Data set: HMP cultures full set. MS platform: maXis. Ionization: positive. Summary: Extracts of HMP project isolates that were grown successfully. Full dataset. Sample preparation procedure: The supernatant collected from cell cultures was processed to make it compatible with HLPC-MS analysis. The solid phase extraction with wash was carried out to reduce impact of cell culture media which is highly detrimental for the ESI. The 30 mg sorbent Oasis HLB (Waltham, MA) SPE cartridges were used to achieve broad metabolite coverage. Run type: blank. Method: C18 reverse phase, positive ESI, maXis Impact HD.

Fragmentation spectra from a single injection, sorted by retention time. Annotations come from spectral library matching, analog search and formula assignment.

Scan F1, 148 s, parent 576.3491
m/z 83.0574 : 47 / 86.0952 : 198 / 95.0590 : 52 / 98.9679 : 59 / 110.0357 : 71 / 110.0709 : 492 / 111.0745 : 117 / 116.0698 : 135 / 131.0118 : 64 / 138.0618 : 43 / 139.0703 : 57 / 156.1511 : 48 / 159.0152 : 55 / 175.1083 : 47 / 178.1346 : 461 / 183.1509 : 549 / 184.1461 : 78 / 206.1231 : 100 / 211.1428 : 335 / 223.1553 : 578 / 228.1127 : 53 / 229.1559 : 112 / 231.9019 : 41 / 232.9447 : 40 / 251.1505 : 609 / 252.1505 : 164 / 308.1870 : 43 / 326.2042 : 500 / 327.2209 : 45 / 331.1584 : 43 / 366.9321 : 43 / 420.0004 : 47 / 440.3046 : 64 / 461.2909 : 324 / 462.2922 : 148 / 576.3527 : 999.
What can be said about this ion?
C28H46N7O6+; most likely C28H45N7O6 as [M+H]+. No structure assigned. Likely class: Polypeptides.
Possible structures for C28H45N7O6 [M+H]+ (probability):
- CC(C)CC(NC(=O)C1CCCN1C(=O)C(CC(C)C)NC(=O)C(N)Cc1cnc[nH]1)C(=O)N1CCCC1C(=O)O (0.13)
- CCC(C)C(NC(=O)C1CCCN1C(=O)C(NC(=O)C(N)Cc1cnc[nH]1)C(C)CC)C(=O)N1CCCC1C(=O)O (in silico) (0.04)
- CCC(C)C(NC(=O)C(N)Cc1cnc[nH]1)C(=O)N1CCCC1C(=O)NC(CC(C)C)C(=O)N1CCCC1C(=O)O (in silico) (0.03)
- none of these (0.80)
Annotated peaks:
- 576.3527: C28H46N7O6+ precursor
- 251.1505: C12H19N4O2+
- 229.1559: C14H19N3+•
- 228.1127: C13H14N3O+
- 223.1553: C11H19N4O+
- 211.1428: C11H19N2O2+
- 206.1231: C6H16N5O3+
- 175.1083: C7H15N2O3+
- 139.0703: C3H11N2O4+
- 116.0698: C5H10NO2+
- 110.0709: C5H8N3+
- 95.0590: C5H7N2+
- 86.0952: C5H12N+

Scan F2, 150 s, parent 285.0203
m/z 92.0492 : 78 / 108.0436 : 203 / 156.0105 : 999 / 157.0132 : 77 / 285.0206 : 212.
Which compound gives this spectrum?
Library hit: Sulfachloropyridazine; C10H9ClN4O2S; [M+H]+; Nc1ccc(S(=O)(=O)Nc2ccc(Cl)nn2)cc1. Alternative with the same formula: Sulfaclozine (Nc1ccc(S(=O)(=O)Nc2cncc(Cl)n2)cc1).
Annotated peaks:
- 285.0206: C10H10ClN4O2S+ precursor
- 156.0105: C6H6NO2S+ (C4H4ClN3 lost)
- 108.0436: C6H6NO+ (C4H4ClN3OS lost)
- 92.0492: C6H6N+ (C4H4ClN3O2S lost)

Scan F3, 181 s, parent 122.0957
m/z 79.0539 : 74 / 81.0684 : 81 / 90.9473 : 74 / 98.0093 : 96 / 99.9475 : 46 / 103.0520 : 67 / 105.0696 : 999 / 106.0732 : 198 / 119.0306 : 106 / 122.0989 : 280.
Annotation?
Composition C8H12N+; not identified further. Likely class: Benzene and substituted derivatives.
Annotated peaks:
- 105.0696: C8H9+ (NH3 lost)
- 81.0684: C6H9+ (C2H3N lost)
- 79.0539: C6H7+ (C2H5N lost)

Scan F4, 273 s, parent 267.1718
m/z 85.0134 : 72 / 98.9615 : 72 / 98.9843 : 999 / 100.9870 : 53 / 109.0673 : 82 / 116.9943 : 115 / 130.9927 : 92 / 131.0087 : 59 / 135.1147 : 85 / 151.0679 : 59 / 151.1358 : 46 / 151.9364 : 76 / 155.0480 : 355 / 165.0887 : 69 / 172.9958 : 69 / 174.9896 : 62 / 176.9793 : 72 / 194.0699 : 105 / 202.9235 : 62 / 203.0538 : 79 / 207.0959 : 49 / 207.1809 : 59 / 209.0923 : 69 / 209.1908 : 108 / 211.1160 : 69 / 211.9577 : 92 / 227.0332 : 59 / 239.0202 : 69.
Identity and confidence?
C12H28O4P+; most likely C12H27O4P as [M+H]+. No structure assigned. Likely class: Organic phosphoric acids and derivatives.
Possible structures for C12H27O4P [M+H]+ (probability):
- Tributyl phosphate, CCCCOP(=O)(OCCCC)OCCCC (0.35)
- Triisobutyl phosphate, CC(C)COP(=O)(OCC(C)C)OCC(C)C (0.04)
- none of these (0.61)
Annotated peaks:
- 209.0923: C8H18O4P+ (C4H10 lost)
- 98.9843: H4O4P+ (C12H24 lost)

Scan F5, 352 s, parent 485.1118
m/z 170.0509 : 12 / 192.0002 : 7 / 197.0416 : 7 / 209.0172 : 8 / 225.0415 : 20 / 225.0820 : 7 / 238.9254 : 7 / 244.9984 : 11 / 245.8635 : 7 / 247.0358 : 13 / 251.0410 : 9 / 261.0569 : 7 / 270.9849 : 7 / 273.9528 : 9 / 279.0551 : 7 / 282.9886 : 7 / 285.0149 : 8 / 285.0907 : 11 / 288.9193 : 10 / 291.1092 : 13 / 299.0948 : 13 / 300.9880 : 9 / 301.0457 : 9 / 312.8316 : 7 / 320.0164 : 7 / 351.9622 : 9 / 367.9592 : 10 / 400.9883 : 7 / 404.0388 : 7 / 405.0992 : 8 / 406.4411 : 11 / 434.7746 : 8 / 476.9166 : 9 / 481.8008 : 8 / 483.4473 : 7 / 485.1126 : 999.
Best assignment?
Composition C23H21F3N2NaO3S+; not identified further. This ion alone may not settle the call.
Annotated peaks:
- 485.1126: C23H21F3N2NaO3S+ precursor
- 261.0569: C14H13O3S+
